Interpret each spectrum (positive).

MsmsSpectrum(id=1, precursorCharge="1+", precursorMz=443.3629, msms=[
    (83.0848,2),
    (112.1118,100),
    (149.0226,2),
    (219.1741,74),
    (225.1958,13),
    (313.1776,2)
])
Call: The ion is C28H47N2O2+. Retention 1265 s.
Peaks: 112.1118 = C7H14N+; 219.1741 = C15H23O+; 225.1958 = C13H25N2O+

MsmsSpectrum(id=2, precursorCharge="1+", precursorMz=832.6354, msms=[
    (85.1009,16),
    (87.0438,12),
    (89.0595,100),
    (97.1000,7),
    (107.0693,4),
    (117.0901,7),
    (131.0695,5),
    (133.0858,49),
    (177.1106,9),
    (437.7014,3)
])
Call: Likely formula C42H86O14 ([M+NH4]+, ion C42H90NO14+). Likely class: Organooxygen compounds. Retention 1289 s.
Candidates for C42H86O14 [M+NH4]+, with the chance of each: CCCCCCCCCCCCCCCCOCCOCCOCCOCCOCCOCCOCCOCCOCCOCCOCCOCCOCCO: 30%; none of these: 70%
Peaks: 85.1009 = C6H13+; 87.0438 = C4H7O2+; 89.0595 = C4H9O2+; 107.0693 = C4H11O3+; 117.0901 = C6H13O2+; 131.0695 = C6H11O3+; 133.0858 = C6H13O3+

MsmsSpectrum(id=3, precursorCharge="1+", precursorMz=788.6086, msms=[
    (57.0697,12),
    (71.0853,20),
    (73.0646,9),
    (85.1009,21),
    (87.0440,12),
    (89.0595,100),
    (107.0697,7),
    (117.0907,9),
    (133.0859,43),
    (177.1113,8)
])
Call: Likely formula C40H82O13 ([M+NH4]+, ion C40H86NO13+). Likely class: Organooxygen compounds. Retention 1291 s.
Candidates for C40H82O13 [M+NH4]+, with the chance of each: CCCCCCCCCCCCCCCCOCCOCCOCCOCCOCCOCCOCCOCCOCCOCCOCCOCCO: 30%; none of these: 70%
Peaks: 57.0697 = C4H9+; 71.0853 = C5H11+; 73.0646 = C4H9O+; 85.1009 = C6H13+; 87.0440 = C4H7O2+; 89.0595 = C4H9O2+; 107.0697 = C4H11O3+; 117.0907 = C6H13O2+; 133.0859 = C6H13O3+; 177.1113 = C8H17O4+

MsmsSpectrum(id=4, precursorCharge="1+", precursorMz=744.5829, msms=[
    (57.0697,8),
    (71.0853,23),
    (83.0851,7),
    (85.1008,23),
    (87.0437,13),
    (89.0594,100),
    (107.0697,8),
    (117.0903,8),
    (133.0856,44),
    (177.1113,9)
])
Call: Likely formula C38H78O12 ([M+NH4]+, ion C38H82NO12+). Likely class: Organooxygen compounds. Retention 1293 s.
Candidates for C38H78O12 [M+NH4]+, with the chance of each: CCCCCCCCCCCCCCCCOCCOCCOCCOCCOCCOCCOCCOCCOCCOCCOCCO: 44%; none of these: 56%
Peaks: 57.0697 = C4H9+; 71.0853 = C5H11+; 83.0851 = C6H11+; 85.1008 = C6H13+; 87.0437 = C4H7O2+; 89.0594 = C4H9O2+; 107.0697 = C4H11O3+; 117.0903 = C6H13O2+; 133.0856 = C6H13O3+; 177.1113 = C8H17O4+

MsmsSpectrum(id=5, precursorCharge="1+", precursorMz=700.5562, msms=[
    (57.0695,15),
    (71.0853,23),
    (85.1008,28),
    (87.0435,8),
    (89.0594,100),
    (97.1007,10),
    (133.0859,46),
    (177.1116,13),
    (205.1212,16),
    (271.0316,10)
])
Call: Likely formula C36H74O11 ([M+NH4]+, ion C36H78NO11+). Likely class: Organooxygen compounds. Retention 1296 s.
Candidates for C36H74O11 [M+NH4]+, with the chance of each: CCCCCCCCCCCCCCCCOCCOCCOCCOCCOCCOCCOCCOCCOCCOCCO: 51%; none of these: 49%
Peaks: 57.0695 = C4H9+; 71.0853 = C5H11+; 85.1008 = C6H13+; 87.0435 = C4H7O2+; 89.0594 = C4H9O2+; 97.1007 = C7H13+; 133.0859 = C6H13O3+; 177.1116 = C8H17O4+; 205.1212 = C13H17O2+

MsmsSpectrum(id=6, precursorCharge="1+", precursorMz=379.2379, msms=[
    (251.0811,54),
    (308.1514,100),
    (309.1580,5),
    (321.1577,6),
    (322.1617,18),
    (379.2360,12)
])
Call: Likely formula C24H30N2O2 ([M+H]+, ion C24H31N2O2+). Likely class: Anthracenes. Retention 1317 s.
Candidates for C24H30N2O2 [M+H]+, with the chance of each: 1,4-bis(pentylamino)anthracene-9,10-dione, CCCCCNc1ccc(NCCCCC)c2c1C(=O)c1ccccc1C2=O: 51%; 1,4-bis(3-methylbutylamino)anthracene-9,10-dione, CC(C)CCNc1ccc(NCCC(C)C)c2c1C(=O)c1ccccc1C2=O: 10%; none of these: 39%
Peaks: 251.0811 = C15H11N2O2+; 308.1514 = C19H20N2O2+•; 379.2360 = C24H31N2O2+ precursor

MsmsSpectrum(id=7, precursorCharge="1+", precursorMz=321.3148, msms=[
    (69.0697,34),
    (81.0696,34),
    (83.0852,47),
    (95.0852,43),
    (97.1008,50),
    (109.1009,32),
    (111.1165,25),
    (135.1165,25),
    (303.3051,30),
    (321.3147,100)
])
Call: The ion is C22H41O+. Likely class: Fatty Acyls. Retention 1330 s.
Peaks: 69.0697 = C5H9+; 81.0696 = C6H9+; 83.0852 = C6H11+; 95.0852 = C7H11+; 97.1008 = C7H13+; 109.1009 = C8H13+; 111.1165 = C8H15+; 135.1165 = C10H15+; 303.3051 = C22H39+ (loss of H2O); 321.3147 = C22H41O+ precursor

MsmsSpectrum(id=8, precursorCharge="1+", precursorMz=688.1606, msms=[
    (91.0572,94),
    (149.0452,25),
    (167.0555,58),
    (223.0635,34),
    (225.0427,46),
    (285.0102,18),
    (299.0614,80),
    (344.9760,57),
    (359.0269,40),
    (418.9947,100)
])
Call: No annotation. Retention 1331 s.

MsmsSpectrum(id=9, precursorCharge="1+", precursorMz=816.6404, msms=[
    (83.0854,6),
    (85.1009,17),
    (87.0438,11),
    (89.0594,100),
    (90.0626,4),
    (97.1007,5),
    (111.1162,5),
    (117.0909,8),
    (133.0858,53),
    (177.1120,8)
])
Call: Likely formula C42H86O13 ([M+NH4]+, ion C42H90NO13+). Retention 1337 s.
Candidates for C42H86O13 [M+NH4]+, with the chance of each: CCCCCCCCCCCCCCCCCCOCCOCCOCCOCCOCCOCCOCCOCCOCCOCCOCCOCCO: 49%; none of these: 51%
Peaks: 83.0854 = C6H11+; 85.1009 = C6H13+; 87.0438 = C4H7O2+; 89.0594 = C4H9O2+; 97.1007 = C7H13+; 111.1162 = C8H15+; 117.0909 = C6H13O2+; 133.0858 = C6H13O3+; 177.1120 = C8H17O4+

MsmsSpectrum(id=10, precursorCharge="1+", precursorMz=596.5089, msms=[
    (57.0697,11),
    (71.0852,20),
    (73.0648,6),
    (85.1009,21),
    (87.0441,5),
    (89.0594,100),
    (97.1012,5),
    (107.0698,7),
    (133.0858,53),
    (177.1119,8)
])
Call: Likely formula C32H66O8 ([M+NH4]+, ion C32H70NO8+). Likely class: Organooxygen compounds. Retention 1345 s.
Candidates for C32H66O8 [M+NH4]+, with the chance of each: CCCCCCCCCCCCCCCCCCOCCOCCOCCOCCOCCOCCOCCO: 51%; none of these: 49%
Peaks: 57.0697 = C4H9+; 71.0852 = C5H11+; 73.0648 = C4H9O+; 85.1009 = C6H13+; 87.0441 = C4H7O2+; 97.1012 = C7H13+; 107.0698 = C4H11O3+

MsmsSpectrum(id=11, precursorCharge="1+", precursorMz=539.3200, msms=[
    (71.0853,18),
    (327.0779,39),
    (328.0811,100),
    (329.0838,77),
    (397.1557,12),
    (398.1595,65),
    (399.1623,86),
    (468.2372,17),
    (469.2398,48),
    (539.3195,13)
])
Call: Not annotated. Retention 1363 s.

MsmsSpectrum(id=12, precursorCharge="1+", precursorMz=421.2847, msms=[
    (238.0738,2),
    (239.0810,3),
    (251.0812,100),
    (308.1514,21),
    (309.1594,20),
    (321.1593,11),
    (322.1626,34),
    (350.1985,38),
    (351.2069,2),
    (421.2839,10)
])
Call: Likely formula C27H36N2O2 ([M+H]+, ion C27H37N2O2+). Likely class: Anthracenes. Retention 1367 s.
Candidates for C27H36N2O2 [M+H]+, with the chance of each: 1-(2-ethylhexylamino)-4-(pentylamino)anthracene-9,10-dione, CCCCCNc1ccc(NCC(CC)CCCC)c2c1C(=O)c1ccccc1C2=O: 10%; CCCCCCCCNc1ccc(NCCCCC)c2c1C(=O)c1ccccc1C2=O (in silico): 9%; CCCCC(CC)CNc1ccc(NCCC(C)C)c2c1C(=O)c1ccccc1C2=O: 9%; none of these: 72%
Peaks: 251.0812 = C15H11N2O2+; 308.1514 = C19H20N2O2+•; 309.1594 = C19H21N2O2+; 321.1593 = C20H21N2O2+; 350.1985 = C22H26N2O2+•; 421.2839 = C27H37N2O2+ precursor

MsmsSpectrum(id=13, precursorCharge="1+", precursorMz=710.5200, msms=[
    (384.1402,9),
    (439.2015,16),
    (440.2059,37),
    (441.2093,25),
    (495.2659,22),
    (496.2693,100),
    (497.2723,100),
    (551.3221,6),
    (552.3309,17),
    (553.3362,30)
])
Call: No annotation. Retention 1371 s.

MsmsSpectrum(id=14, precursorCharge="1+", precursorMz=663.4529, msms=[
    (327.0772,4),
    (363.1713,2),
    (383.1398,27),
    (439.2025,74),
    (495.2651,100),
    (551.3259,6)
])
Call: Not annotated. Retention 1378 s.

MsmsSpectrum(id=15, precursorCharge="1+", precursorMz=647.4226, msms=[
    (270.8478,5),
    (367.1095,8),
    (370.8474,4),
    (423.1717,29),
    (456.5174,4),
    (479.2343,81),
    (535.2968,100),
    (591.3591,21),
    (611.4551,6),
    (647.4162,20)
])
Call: Not annotated. Retention 1382 s.

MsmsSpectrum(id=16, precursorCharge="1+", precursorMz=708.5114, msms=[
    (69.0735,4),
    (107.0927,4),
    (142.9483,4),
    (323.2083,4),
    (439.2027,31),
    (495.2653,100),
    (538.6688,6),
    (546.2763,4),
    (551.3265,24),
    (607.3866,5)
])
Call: No annotation. Retention 1386 s.

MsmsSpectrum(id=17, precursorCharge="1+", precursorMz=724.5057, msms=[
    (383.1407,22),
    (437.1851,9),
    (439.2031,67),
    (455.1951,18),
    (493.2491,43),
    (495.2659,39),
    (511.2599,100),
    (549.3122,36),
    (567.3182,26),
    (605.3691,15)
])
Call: Unknown. Retention 1396 s.

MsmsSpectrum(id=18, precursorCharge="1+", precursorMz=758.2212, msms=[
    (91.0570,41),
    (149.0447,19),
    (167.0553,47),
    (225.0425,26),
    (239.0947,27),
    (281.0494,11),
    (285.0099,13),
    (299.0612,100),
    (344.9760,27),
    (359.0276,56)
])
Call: Unassigned. Retention 1421 s.

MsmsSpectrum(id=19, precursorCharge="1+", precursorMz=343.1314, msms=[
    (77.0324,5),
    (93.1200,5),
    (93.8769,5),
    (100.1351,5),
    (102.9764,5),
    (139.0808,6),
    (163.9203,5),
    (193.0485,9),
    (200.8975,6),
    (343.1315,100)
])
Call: No annotation. Retention 1434 s.

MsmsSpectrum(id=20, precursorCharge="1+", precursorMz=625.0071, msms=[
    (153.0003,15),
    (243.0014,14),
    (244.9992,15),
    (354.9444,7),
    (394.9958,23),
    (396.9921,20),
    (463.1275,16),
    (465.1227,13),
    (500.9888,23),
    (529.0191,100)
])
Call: Unknown. Retention 1435 s.

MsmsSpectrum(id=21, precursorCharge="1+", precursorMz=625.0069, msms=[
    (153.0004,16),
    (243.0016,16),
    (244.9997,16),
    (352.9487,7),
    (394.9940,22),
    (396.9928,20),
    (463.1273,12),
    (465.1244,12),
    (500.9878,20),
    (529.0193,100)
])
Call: No confident match or formula. Retention 1437 s.

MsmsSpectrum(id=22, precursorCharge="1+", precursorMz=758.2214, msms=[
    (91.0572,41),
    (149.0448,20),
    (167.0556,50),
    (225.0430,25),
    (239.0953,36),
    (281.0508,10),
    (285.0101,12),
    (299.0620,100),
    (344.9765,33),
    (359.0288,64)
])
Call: No annotation. Retention 1438 s.

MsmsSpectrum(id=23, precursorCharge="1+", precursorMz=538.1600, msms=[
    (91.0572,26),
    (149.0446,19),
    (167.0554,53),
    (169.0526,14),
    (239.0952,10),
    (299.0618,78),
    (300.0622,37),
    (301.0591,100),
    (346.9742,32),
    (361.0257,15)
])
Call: Unassigned. Retention 1443 s.

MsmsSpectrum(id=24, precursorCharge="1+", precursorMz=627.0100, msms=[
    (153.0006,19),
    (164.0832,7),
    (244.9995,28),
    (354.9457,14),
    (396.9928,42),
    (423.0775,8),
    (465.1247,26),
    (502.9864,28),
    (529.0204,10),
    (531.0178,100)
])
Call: Unassigned. Retention 1445 s.

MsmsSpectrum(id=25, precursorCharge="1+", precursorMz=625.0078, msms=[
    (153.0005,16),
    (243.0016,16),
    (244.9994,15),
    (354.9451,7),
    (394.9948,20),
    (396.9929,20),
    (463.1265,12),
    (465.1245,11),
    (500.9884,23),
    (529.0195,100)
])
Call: No annotation. Retention 1446 s.

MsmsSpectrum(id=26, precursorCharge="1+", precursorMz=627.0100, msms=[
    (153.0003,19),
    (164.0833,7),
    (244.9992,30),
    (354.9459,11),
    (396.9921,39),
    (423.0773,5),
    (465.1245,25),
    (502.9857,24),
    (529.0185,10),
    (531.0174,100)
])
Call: No annotation. Retention 1446 s.

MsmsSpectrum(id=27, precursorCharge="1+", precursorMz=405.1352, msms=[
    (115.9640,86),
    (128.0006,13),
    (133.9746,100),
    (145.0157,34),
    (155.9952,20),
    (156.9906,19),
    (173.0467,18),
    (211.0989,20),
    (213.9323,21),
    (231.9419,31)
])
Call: Unassigned. Retention 1449 s.

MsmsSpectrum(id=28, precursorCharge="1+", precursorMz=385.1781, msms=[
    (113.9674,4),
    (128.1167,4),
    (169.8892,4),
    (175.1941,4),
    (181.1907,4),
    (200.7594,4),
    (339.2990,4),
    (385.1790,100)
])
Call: Unknown. Retention 1452 s.

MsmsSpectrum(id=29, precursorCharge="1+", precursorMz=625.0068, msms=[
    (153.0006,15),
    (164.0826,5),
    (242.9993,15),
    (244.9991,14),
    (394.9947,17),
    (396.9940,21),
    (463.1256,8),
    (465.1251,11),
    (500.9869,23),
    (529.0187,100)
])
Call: Unassigned. Retention 1454 s.

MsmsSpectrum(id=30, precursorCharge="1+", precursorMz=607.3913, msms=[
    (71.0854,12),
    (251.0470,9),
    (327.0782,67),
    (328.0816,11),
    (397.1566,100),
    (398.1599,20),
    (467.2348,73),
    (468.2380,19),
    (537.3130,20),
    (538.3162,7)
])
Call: Likely formula C38H55O4P ([M+H]+, ion C38H56O4P+). Likely class: Organic phosphoric acids and derivatives. Retention 1460 s.
Candidates for C38H55O4P [M+H]+, with the chance of each: CCC(C)(C)c1ccc(OP(=O)(Oc2ccccc2)Oc2ccc(C(C)(C)CC)cc2C(C)(C)CC)c(C(C)(C)CC)c1 (in silico): 11%; CCC(C)(C)c1ccc(OP(=O)(Oc2ccc(C(C)(C)CC)cc2)Oc2ccc(C(C)(C)CC)cc2C(C)(C)CC)cc1 (in silico): 5%; none of these: 84%
Peaks: 71.0854 = C5H11+; 251.0470 = C12H12O4P+; 327.0782 = C18H16O4P+; 397.1566 = C23H26O4P+; 467.2348 = C28H36O4P+; 537.3130 = C33H46O4P+ (loss of C5H10)

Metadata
Source given for the study: environmental samples
Mass spectrometer: Q Exactive
Preparation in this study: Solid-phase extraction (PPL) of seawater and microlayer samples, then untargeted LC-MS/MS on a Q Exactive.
Sample: extract: solid-phase extraction (PPL); material: filter; setting: seaspray mesocosm
Data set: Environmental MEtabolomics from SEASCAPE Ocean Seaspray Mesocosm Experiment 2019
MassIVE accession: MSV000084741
